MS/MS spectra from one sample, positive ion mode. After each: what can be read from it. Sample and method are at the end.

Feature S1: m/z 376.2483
109.1011 [0.17] [C8H13+]; 111.1169 [0.31] [C8H15+]; 127.1124 [0.03]; 145.1024 [0.02]; 157.1017 [0.02]; 159.0806 [0.15] [C11H11O+]; 171.0806 [0.03]; 173.0956 [0.03]; 185.0968 [0.07] [C13H13O+]; 199.1138 [0.02]; 203.0706 [0.12] [C12H11O3+]; 225.1640 [0.03]; 229.0843 [0.02]; 267.1746 [0.03]; 269.1895 [0.12] [C19H25O+]; 285.1852 [0.04] [C19H25O2+]; 295.1694 [0.05] [C20H23O2+]; 313.1805 [0.15] [C20H25O3+]; 331.1906 [1.00] [C20H27O4+]; 359.1877 [0.03]; 376.2510 [0.24] [precursor]
Result: The ion is C22H34NO4+. Retention 540 s.

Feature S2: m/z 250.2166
83.0858 [0.07] [C6H11+]; 93.0700 [0.07] [C7H9+]; 95.0854 [0.06] [C7H11+]; 107.0857 [0.12] [C8H11+]; 109.1014 [0.04]; 121.1013 [0.09] [C9H13+]; 122.0967 [0.02]; 124.1125 [0.05] [C8H14N+]; 125.0961 [0.03]; 135.1169 [0.41] [C10H15+]; 138.0914 [0.23] [C8H12NO+]; 143.9975 [0.02]; 149.1325 [0.07] [C11H17+]; 152.1434 [0.12] [C10H18N+]; 153.1279 [0.10] [C10H17O+]; 165.1508 [0.03]; 166.1598 [0.04]; 191.0931 [0.02]; 191.1798 [0.26] [C14H23+]; 194.1544 [0.02]; 208.2061 [1.00] [C14H26N+]; 209.1896 [0.32] [C14H25O+]; 250.2164 [0.38] [precursor]
Result: The ion is C16H28NO+. Retention 569 s.

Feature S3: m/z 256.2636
89.0597 [0.02]; 102.0914 [0.02] [C5H12NO+]; 109.1012 [0.01]; 133.0861 [0.01]; 144.1384 [0.49] [C8H18NO+]; 215.2207 [0.01]; 256.2636 [1.00] [precursor]
Result: C16H34NO+; most likely C16H33NO as [M+H]+. No structure assigned. Class: Fatty Acyls. Retention 638 s.
Ranked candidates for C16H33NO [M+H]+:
  N-octyloctanamide, CCCCCCCCNC(=O)CCCCCCC, p=17%
  N-(6-methylheptyl)octanamide, CCCCCCCC(=O)NCCCCCC(C)C, p=3%
  other, p=80%

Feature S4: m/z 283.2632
79.0546 [0.25] [C6H7+]; 81.0701 [0.79] [C6H9+]; 83.0858 [0.80] [C6H11+]; 85.0650 [0.17] [C5H9O+]; 85.1013 [0.43] [C6H13+]; 93.0701 [0.46] [C7H9+]; 95.0856 [1.00] [C7H11+]; 97.0650 [0.45] [C6H9O+]; 97.1012 [0.77] [C7H13+]; 107.0858 [0.55] [C8H11+]; 109.1013 [0.60] [C8H13+]; 111.0806 [0.32] [C7H11O+]; 111.1169 [0.20] [C8H15+]; 115.0755 [0.29]; 121.1016 [0.66] [C9H13+]; 123.1169 [0.33] [C9H15+]; 125.0964 [0.18] [C8H13O+]; 135.1169 [0.75] [C10H15+]; 139.1118 [0.38] [C9H15O+]; 149.1327 [0.72] [C11H17+]; 153.1275 [0.33]; 163.1489 [0.44]; 167.1435 [0.20] [C11H19O+]; 177.1640 [0.25]; 191.1797 [0.21]; 231.9005 [0.17]; 247.2411 [0.54]; 265.2529 [0.45] [C18H33O+]
Result: [M+H]+ of C18H34O2. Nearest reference: FA 18:1; the fit is partial. Double-bond position and branching are not determined. Class: fatty acid. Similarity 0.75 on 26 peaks. Retention 640 s.

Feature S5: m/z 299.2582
81.0700 [0.78] [C6H9+]; 83.0857 [0.85] [C6H11+]; 85.0650 [0.14] [C5H9O+]; 85.1014 [0.30] [C6H13+]; 95.0855 [0.99] [C7H11+]; 97.1012 [1.00] [C7H13+]; 99.0807 [0.27] [C6H11O+]; 107.0857 [0.18] [C8H11+]; 109.1013 [0.72] [C8H13+]; 111.1171 [0.40] [C8H15+]; 113.0963 [0.22] [C7H13O+]; 119.0855 [0.18] [C9H11+]; 121.1012 [0.16] [C9H13+]; 123.1168 [0.37] [C9H15+]; 133.1016 [0.15] [C10H13+]; 135.1167 [0.21] [C10H15+]; 137.1323 [0.20] [C10H17+]; 147.1169 [0.24] [C11H15+]; 149.1328 [0.21] [C11H17+]; 161.1330 [0.17] [C12H17+]; 163.1485 [0.16] [C12H19+]; 165.1277 [0.15]; 175.1484 [0.22]; 245.2269 [0.26] [C18H29+]; 253.2518 [0.15]; 263.2382 [0.34] [C18H31O+]; 281.2488 [0.16] [C18H33O2+]; 299.2573 [0.66] [precursor]
Result: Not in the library, but it fragments like FA 18:2 offset by +18.0106 = +H2O. 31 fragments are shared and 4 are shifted. Ion formula C18H35O3+. Most simply water added: a hydrated form, or a less dehydrated ion of the same compound, position undetermined. The link is tentative. Retention 644 s.

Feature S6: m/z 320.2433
89.0234 [1.00] [C3H5O3+]; 145.0860 [0.58] [C7H13O3+]; 219.0570 [0.02]; 219.1754 [0.02]; 279.0929 [0.14]
Result: Tentative composition C16H34NO5+. Retention 649 s.

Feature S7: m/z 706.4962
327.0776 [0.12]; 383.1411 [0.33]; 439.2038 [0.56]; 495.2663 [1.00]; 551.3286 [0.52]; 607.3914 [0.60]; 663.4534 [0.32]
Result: No annotation. Retention 660 s.

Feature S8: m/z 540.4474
85.1016 [0.15] [C6H13+]; 89.0599 [1.00]; 95.0858 [0.12] [C7H11+]; 97.1012 [0.07] [C7H13+]; 109.1013 [0.07] [C8H13+]; 113.0597 [0.07] [C6H9O2+]; 133.0861 [0.70]; 177.1127 [0.18]; 284.2952 [0.08] [C18H38NO+]; 311.2946 [0.10]; 327.2040 [0.08]; 523.4203 [0.12] [C28H59O8+]
Result: C28H62NO8+; most likely C28H58O8 as [M+NH4]+. No structure assigned. Class: Organooxygen compounds. Retention 682 s.
Ranked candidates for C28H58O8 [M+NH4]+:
  CCCCCCCCCCCCCCOCCOCCOCCOCCOCCOCCOCCO, p=52%
  other, p=48%

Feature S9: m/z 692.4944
81.0701 [0.03]; 83.0857 [0.04]; 85.0286 [0.07] [C4H5O2+]; 93.0702 [0.03]; 95.0857 [0.05] [C7H11+]; 97.0649 [0.06] [C6H9O+]; 107.0858 [0.05] [C8H11+]; 109.1011 [0.03]; 111.1171 [0.03]; 129.0547 [0.02]; 135.1170 [0.30] [C10H15+]; 153.1276 [1.00] [C10H17O+]; 171.1382 [0.84] [C10H19O2+]; 189.1488 [0.05] [C10H21O3+]; 323.2595 [0.04]; 341.2693 [0.11] [C20H37O4+]; 359.2795 [0.03]
Result: C36H70NO11+; most likely C36H66O11 as [M+NH4]+. No structure assigned. Retention 692 s.
Ranked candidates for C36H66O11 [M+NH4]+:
  CCCCCCCC(CC(=O)O)OC(=O)CC(CCCCCCC)OC(=O)CC(CCCCCCC)OC1OC(C)C(O)C(O)C1O (in silico), p=15%
  other, p=85%

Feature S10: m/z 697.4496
85.0762 [0.03]; 159.9764 [0.02]; 187.0579 [0.03] [C6H12NaO5+]; 211.1308 [0.21] [C10H20NaO3+]; 357.1876 [0.15] [C16H30NaO7+]; 363.2519 [0.10]; 381.2613 [0.25] [C20H38NaO5+]; 527.3212 [0.18]; 551.3920 [0.37] [C30H56NaO7+]; 697.4501 [1.00] [precursor]
Result: C36H66NaO11+; most likely C36H66O11 as [M+Na]+. No structure assigned. Another ion of the same compound would help confirm this. Retention 693 s.

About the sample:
Source given for the study: environmental samples
MS platform: Q Exactive
Method: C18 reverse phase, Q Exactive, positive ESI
Extract: solid phase extraction (PPL), methanol
Material: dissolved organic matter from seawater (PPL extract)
Dataset: Lab ETNP 2017 and 2018
